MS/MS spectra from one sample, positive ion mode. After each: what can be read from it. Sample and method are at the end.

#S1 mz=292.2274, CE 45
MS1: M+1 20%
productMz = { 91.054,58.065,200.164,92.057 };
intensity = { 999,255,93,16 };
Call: C18H30NO2+; most likely C18H30NO2 as [M]+. No structure assigned. Likely class: Benzene and substituted derivatives. Retention 10.9 min.
Peak formulas, by exact mass: 200.164 C11H22NO2+ (loss of C7H8); 91.054 C7H7+; 58.065 C3H8N+
Possible structures for C18H30NO2 [M]+ (probability): 0.13 C[N+](C)(CCCCCCCCC(=O)O)Cc1ccccc1 (in silico); 0.87 none of these

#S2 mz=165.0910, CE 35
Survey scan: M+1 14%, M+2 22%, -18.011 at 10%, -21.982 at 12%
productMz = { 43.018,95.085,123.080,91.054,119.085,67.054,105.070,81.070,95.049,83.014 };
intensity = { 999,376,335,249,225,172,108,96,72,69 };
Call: Composition C10H13O2+; not identified further. Retention 10.9 min.
Peak formulas, by exact mass: 123.080 C8H11O+ (loss of C2H2O); 119.085 C9H11+ (loss of CH2O2); 105.070 C8H9+ (loss of C2H4O2); 95.085 C7H11+ (loss of C3H2O2); 95.049 C6H7O+ (loss of C4H6O); 91.054 C7H7+ (loss of C3H6O2); 81.070 C6H9+ (loss of C4H4O2); 67.054 C5H7+ (loss of C5H6O2); 43.018 C2H3O+

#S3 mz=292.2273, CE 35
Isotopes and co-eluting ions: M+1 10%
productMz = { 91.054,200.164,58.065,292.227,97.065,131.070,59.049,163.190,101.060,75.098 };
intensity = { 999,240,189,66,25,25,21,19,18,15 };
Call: C18H30NO2+; most likely C18H30NO2 as [M]+. No structure assigned. Likely class: Benzene and substituted derivatives. Retention 10.9 min.
Peak formulas, by exact mass: 292.227 C18H30NO2+ (precursor); 200.164 C11H22NO2+ (loss of C7H8); 91.054 C7H7+; 58.065 C3H8N+
Possible structures for C18H30NO2 [M]+ (probability): 0.13 C[N+](C)(CCCCCCCCC(=O)O)Cc1ccccc1 (in silico); 0.87 none of these

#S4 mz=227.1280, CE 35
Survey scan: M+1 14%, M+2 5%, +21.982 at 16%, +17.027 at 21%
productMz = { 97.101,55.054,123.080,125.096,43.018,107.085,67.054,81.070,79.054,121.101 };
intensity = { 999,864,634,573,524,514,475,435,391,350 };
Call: C12H19O4+; most likely C12H18O4 as [M+H]+. No structure assigned. Retention 10.9 min.
Peak formulas, by exact mass: 125.096 C8H13O+; 123.080 C8H11O+; 121.101 C9H13+; 107.085 C8H11+; 97.101 C7H13+; 81.070 C6H9+; 79.054 C6H7+; 67.054 C5H7+; 55.054 C4H7+; 43.018 C2H3O+
Possible structures for C12H18O4 [M+H]+ (probability): 0.15 C#CCOC(=O)CCCCCCCC(=O)O (in silico); 0.85 none of these

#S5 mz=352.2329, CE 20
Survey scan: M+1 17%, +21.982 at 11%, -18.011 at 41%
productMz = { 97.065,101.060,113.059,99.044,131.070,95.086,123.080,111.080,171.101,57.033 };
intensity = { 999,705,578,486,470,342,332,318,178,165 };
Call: Composition C16H34NO7+; not identified further. Retention 10.9 min.
Peak formulas, by exact mass: 171.101 C9H15O3+; 131.070 C6H11O3+; 123.080 C8H11O+; 113.059 C6H9O2+; 111.080 C7H11O+; 101.060 C5H9O2+; 99.044 C5H7O2+; 97.065 C6H9O+; 95.086 C7H11+; 57.033 C3H5O+

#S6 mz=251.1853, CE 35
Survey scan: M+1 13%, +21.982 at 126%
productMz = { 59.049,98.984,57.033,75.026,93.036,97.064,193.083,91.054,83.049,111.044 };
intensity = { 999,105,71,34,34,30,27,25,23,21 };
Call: C12H27O5+; most likely C12H26O5 as [M+H]+. No structure assigned. Likely class: Organooxygen compounds. Retention 11.0 min.
Peak formulas, by exact mass: 59.049 C3H7O+; 57.033 C3H5O+
Possible structures for C12H26O5 [M+H]+ (probability): 0.48 Tetrapropylene glycol, CC(O)COC(C)COC(C)COC(C)CO; 0.05 CC(O)COCC(C)OC(C)COCC(C)O; 0.04 1-[2-[2-(2-hydroxypropoxy)propoxy]propoxy]propan-2-ol, CC(O)COCC(C)OCC(C)OCC(C)O; 0.04 CC(O)COC(C)COCC(C)OCC(C)O; 0.39 none of these

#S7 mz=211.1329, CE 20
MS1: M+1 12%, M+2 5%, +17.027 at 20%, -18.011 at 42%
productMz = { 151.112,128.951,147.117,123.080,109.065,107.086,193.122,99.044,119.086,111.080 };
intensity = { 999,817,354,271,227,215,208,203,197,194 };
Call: C12H19O3+; most likely C12H18O3 as [M+H]+. No structure assigned. Retention 11.0 min.
Peak formulas, by exact mass: 193.122 C12H17O2+ (loss of H2O); 151.112 C10H15O+ (loss of C2H4O2); 147.117 C11H15+ (loss of CH2O2 + H2O); 123.080 C8H11O+ (loss of C4H8O2); 119.086 C9H11+ (loss of C3H8O3); 111.080 C7H11O+; 109.065 C7H9O+; 107.086 C8H11+; 99.044 C5H7O2+
Possible structures for C12H18O3 [M+H]+ (probability): 0.18 Jasmonic acid, CCC=CCC1C(=O)CCC1CC(=O)O; 0.05 CC1=C(C)C2(C)OC2(C)OC2(C)OC12C; 0.77 none of these

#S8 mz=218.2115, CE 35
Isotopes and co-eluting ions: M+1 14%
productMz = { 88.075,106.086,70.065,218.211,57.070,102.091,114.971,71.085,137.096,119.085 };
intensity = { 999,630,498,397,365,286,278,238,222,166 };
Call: Composition C12H28NO2+; not identified further. Likely class: Organonitrogen compounds. Retention 11.0 min.
Peak formulas, by exact mass: 218.211 C12H28NO2+ (precursor); 106.086 C4H12NO2+; 102.091 C5H12NO+; 88.075 C4H10NO+; 71.085 C5H11+; 70.065 C4H8N+; 57.070 C4H9+

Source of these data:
Sample origin: Homo sapiens
Mass spectrometer: Thermo Orbitrap Fusion Lumos Tribrid
Sample: treatment: rapamycin (mTOR inhibitor); method: reversed-phase positive mode; health: leukemia, short-term responder to CD19 CAR T therapy; material: CAR-T cells
Data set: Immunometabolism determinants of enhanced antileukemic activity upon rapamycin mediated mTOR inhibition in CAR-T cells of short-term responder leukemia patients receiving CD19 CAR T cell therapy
